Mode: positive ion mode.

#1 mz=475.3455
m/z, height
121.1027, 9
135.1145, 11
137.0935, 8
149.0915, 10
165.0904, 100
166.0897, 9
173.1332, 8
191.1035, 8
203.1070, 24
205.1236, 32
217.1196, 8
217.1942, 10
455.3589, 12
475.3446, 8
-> Fragment formulas: 217.1942 C16H25+, 203.1070 C13H15O2+, 173.1332 C13H17+, 165.0904 C10H13O2+. Composition C29H47O5+; not identified further. Confidence 0.96. Elutes at 434 s.

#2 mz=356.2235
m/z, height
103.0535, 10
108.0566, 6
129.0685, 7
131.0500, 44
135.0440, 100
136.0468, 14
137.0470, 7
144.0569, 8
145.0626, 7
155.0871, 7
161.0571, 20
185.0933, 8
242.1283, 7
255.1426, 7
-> Fragments: 135.0440 C8H7O2+, 131.0500 C9H7O+, 103.0535 C8H7+. Composition C22H30NO3+; not identified further. Likely class: Benzodioxoles. Confidence 0.98. Elutes at 478 s.

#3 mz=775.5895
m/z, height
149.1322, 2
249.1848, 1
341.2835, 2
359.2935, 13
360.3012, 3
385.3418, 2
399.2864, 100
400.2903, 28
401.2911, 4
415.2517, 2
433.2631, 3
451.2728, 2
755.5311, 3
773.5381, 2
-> Composition C48H80NaO6+; not identified further. Likely class: Steroids and steroid derivatives. Confidence 1.00. Elutes at 486 s.

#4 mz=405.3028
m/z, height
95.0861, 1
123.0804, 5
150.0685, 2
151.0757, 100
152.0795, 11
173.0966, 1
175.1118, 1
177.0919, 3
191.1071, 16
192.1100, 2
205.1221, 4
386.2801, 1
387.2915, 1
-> Main product ions: 191.1071 C12H15O2+, 151.0757 C9H11O2+, 123.0804 C8H11O+. Composition C25H41O4+; not identified further. Likely class: Prenol lipids. Confidence 1.00. Elutes at 577 s.

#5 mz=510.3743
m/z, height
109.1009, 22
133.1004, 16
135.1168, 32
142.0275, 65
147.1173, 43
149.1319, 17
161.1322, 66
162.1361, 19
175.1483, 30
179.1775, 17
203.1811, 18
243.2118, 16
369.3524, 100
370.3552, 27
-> Main product ions: 369.3524 C27H45+, 161.1322 C12H17+, 147.1173 C11H15+. Composition C29H53NO4P+; not identified further. Likely class: Steroids and steroid derivatives. Confidence 1.00. Elutes at 593 s.

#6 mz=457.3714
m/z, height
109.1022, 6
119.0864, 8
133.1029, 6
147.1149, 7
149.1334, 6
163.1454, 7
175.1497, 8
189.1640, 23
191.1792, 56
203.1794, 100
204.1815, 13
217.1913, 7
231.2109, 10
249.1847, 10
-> Composition C30H49O3+; not identified further. Another ion of the same compound would help confirm this. Confidence 0.98. Elutes at 594 s.

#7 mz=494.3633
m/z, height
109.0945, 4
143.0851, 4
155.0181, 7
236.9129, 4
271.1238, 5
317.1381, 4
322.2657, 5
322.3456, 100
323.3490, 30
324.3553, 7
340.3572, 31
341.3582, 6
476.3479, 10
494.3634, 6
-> Main product ions: 476.3479 C25H51NO5P+, 340.3572 C22H46NO+, 322.3456 C22H44N+, 143.0851 C11H11+. Lipid LPE O-20:1 (C25H52NO6P, [M+H]+); chains and positions are not fixed. Confidence 0.92. Elutes at 624 s.

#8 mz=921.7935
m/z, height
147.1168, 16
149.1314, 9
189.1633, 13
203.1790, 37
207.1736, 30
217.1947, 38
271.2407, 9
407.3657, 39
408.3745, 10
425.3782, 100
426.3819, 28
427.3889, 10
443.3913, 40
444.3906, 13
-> Assigned ions: 425.3782 C30H49O+, 407.3657 C30H47+. Composition C60H105O6+; not identified further. Confidence 1.00. Elutes at 626 s.

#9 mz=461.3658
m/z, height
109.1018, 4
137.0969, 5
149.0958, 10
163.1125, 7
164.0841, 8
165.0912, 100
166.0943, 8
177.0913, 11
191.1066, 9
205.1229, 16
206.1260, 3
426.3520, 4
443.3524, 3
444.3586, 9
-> Fragments: 205.1229 C13H17O2+, 191.1066 C12H15O2+, 177.0913 C11H13O2+, 165.0912 C10H13O2+, 163.1125 C11H15O+, 149.0958 C10H13O+. Composition C29H49O4+; not identified further. Confidence 1.00. Elutes at 645 s.

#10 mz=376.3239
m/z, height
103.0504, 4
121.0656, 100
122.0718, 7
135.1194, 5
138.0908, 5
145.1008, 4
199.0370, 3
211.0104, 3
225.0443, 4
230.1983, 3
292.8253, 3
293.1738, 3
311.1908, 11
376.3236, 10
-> Main product ions: 138.0908 C8H12NO+, 121.0656 C8H9O+. Composition C24H42NO2+; not identified further. Confidence 0.99. Elutes at 655 s.

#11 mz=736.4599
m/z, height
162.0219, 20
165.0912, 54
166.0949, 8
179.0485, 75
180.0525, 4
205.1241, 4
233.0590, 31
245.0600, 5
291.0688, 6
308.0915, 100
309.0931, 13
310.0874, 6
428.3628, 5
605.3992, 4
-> Fragments: 310.0874 C21H12NO2+, 291.0688 C15H15O4S+, 165.0912 C10H13O2+, 162.0219 C5H8NO3S+. C39H66N3O8S+; most likely C39H65N3O8S as [M+H]+. No structure assigned. Confidence 0.90. Elutes at 680 s.

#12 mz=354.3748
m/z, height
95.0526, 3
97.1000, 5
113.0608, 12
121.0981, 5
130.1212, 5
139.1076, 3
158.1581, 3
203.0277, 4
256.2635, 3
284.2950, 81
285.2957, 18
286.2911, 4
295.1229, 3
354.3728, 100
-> C23H48NO+; most likely C23H47NO as [M+H]+. No structure assigned. Confidence 0.90. Elutes at 870 s.

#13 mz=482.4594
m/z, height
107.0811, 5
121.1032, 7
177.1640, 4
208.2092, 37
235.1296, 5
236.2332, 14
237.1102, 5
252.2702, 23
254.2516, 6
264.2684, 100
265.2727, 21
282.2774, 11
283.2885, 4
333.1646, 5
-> [M+H]+ of Cer 18:1;O2/12:0, C30H59NO3 (rule-based lipid annotation). Double-bond positions are not determined. Elutes at 888 s.

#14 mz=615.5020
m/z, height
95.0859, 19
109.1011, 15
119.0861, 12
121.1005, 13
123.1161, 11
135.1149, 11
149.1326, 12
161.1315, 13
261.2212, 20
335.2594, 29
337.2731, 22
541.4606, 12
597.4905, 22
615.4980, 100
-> Fragment formulas: 597.4905 C39H65O4+, 337.2731 C21H37O3+, 335.2594 C21H35O3+. Composition C39H67O5+; not identified further. Confidence 1.00. Elutes at 919 s.

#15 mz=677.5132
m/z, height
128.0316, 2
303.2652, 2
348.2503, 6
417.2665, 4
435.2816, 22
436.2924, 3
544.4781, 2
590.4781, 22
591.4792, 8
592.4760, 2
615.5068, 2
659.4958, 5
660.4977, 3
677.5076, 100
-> Assigned ions: 659.4958 C37H68N2NaO6+, 435.2816 C22H40N2NaO5+, 348.2503 C19H35NNaO3+, 128.0316 C3H7NNaO3+. C37H70N2NaO7+; most likely C37H70N2O7 as [M+Na]+. No structure assigned. Likely class: Carboxylic acids and derivatives. Confidence 0.95. Elutes at 958 s.
Ranked candidates for C37H70N2O7 [M+Na]+: CC(C)CCCCCCCCCCCC(=O)OC(CCCCCCCCCCCC(C)C)CC(=O)NCC(=O)NC(CO)C(=O)O, p=0.48; NAGlySer 15:0/17:0, CCCCCCCCCCCCCCC(=O)OC(CCCCCCCC)CCCCCCCC(=O)NCC(=O)NC(CO)C(=O)O, p=0.07; CCCC(C)CCCCCCCCCC(CC(=O)NCC(=O)NC(CO)C(=O)O)OC(=O)CCCCCCCCCCCC(C)C, p=0.05; not listed, p=0.40

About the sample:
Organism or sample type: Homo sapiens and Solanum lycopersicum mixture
Acquired on: maXis
Material: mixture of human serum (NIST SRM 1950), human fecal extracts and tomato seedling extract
Extract: 70/30 methanol/water, SPE Oasis HLB
Serum percent: 0
Study: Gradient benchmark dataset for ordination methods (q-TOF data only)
